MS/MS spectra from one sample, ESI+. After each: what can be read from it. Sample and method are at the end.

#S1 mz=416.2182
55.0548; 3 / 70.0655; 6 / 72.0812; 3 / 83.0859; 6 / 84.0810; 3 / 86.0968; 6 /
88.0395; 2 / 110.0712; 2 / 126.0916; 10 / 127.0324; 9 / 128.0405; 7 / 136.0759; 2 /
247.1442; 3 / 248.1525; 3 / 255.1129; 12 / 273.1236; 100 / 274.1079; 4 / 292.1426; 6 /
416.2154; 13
Ion formula probably C22H30N3O5+. Retention 3.0 min.
Peak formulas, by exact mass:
70.0655 C4H8N+
83.0859 C6H11+
86.0968 C5H12N+
126.0916 C7H12NO+
255.1129 C15H15N2O2+
273.1236 C15H17N2O3+
274.1079 C15H16NO4+
416.2154 C22H30N3O5+ precursor

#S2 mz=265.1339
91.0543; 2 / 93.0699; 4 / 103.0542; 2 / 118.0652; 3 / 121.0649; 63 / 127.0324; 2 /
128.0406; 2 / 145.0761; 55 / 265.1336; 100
C17H17N2O+; most likely C17H16N2O as [M+H]+. No structure assigned. Retention 3.0 min.
Possible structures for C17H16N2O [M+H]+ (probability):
Oc1ccc(CCN=Cc2c[nH]c3ccccc23)cc1 (in silico) 13%
not listed 87%
Peak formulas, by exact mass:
93.0699 C7H9+
118.0652 C8H8N+
121.0649 C8H9O+
145.0761 C9H9N2+
265.1336 C17H17N2O+ precursor

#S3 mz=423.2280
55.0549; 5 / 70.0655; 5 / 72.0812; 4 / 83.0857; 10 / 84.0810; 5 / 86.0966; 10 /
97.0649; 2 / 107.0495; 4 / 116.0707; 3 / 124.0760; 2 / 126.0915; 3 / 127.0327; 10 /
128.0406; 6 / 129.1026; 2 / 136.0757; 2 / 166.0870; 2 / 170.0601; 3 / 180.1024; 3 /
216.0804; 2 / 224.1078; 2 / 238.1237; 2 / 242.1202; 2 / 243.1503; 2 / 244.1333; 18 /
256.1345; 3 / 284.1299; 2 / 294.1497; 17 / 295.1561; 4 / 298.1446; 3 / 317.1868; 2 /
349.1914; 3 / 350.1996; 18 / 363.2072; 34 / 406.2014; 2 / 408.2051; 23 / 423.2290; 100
Composition C25H31N2O4+; not identified further. Retention 3.0 min.
Peak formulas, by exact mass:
55.0549 C4H7+
70.0655 C4H8N+
72.0812 C4H10N+
83.0857 C6H11+
84.0810 C5H10N+
86.0966 C5H12N+
97.0649 C6H9O+
107.0495 C7H7O+
116.0707 C5H10NO2+
124.0760 C7H10NO+
126.0915 C7H12NO+
129.1026 C6H13N2O+
136.0757 C8H10NO+
166.0870 C9H12NO2+
170.0601 C11H8NO+
180.1024 C10H14NO2+
216.0804 C16H10N+
224.1078 C15H14NO+
238.1237 C16H16NO+
243.1503 C15H19N2O+
244.1333 C15H18NO2+
294.1497 C19H20NO2+
295.1561 C19H21NO2+•
298.1446 C18H20NO3+
317.1868 C18H25N2O3+
349.1914 C22H25N2O2+ loss of C3H6O2
350.1996 C22H26N2O2+•
363.2072 C23H27N2O2+ loss of C2H4O2
406.2014 C25H28NO4+ loss of NH3
408.2051 C24H28N2O4+•
423.2290 C25H31N2O4+ precursor

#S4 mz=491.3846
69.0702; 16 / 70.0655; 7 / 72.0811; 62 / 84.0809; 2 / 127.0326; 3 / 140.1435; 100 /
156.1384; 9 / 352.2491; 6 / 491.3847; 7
Formula C29H50N2O4 ([M+H]+), rings plus double bonds: 6. No structure assigned. Retention 3.1 min.
Peak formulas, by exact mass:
69.0702 C5H9+
70.0655 C4H8N+
72.0811 C4H10N+
140.1435 C9H18N+
156.1384 C9H18NO+
352.2491 C20H34NO4+
491.3847 C29H51N2O4+ precursor

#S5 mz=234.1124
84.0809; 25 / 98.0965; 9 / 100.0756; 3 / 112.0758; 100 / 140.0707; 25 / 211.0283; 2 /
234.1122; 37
C13H16NO3+; most likely C13H15NO3 as [M+H]+. No structure assigned. Likely class: Organooxygen compounds. Retention 3.0 min.
Possible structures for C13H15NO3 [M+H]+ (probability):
1-[2-(4-hydroxyphenyl)-2-oxoethyl]piperidin-2-one, O=C(CN1CCCCC1=O)c1ccc(O)cc1 50%
1-[2-(2-hydroxyphenyl)-2-oxoethyl]piperidin-2-one, O=C(CN1CCCCC1=O)c1ccccc1O 16%
not listed 34%
Peak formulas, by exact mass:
84.0809 C5H10N+
98.0965 C6H12N+
112.0758 C6H10NO+
140.0707 C7H10NO2+ loss of C6H6O
234.1122 C13H16NO3+ precursor

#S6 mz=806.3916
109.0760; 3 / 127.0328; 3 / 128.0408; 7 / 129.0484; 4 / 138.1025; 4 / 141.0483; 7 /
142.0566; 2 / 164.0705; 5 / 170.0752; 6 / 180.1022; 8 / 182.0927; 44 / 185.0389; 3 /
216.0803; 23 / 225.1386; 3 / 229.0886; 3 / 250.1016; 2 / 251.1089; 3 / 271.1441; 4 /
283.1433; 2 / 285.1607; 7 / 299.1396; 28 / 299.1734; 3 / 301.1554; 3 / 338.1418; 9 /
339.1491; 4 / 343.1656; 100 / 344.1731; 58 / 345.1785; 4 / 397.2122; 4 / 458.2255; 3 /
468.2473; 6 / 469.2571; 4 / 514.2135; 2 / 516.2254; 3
Unassigned. Retention 3.1 min.

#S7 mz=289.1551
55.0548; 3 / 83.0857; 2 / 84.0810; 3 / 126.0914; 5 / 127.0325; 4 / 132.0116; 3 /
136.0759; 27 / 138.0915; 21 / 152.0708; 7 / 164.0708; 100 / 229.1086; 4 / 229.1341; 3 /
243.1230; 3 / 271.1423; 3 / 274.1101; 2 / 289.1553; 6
Composition C16H21N2O3+; not identified further. Retention 3.0 min.
Peak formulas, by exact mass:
126.0914 C7H12NO+
136.0759 C8H10NO+
138.0915 C8H12NO+
152.0708 C8H10NO2+
164.0708 C9H10NO2+
289.1553 C16H21N2O3+ precursor

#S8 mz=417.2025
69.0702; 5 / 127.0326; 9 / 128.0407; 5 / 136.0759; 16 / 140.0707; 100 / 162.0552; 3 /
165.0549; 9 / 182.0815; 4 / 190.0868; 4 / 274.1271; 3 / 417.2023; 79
Level 4: C22H28N2O6 | [M+H]+. Retention 3.1 min.
Peak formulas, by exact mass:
69.0702 C5H9+
136.0759 C8H10NO+
140.0707 C7H10NO2+
165.0549 C9H9O3+
182.0815 C9H12NO3+
417.2023 C22H29N2O6+ precursor

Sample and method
Source given for the study: environmental samples
Mass spectrometer: Q Exactive
Method: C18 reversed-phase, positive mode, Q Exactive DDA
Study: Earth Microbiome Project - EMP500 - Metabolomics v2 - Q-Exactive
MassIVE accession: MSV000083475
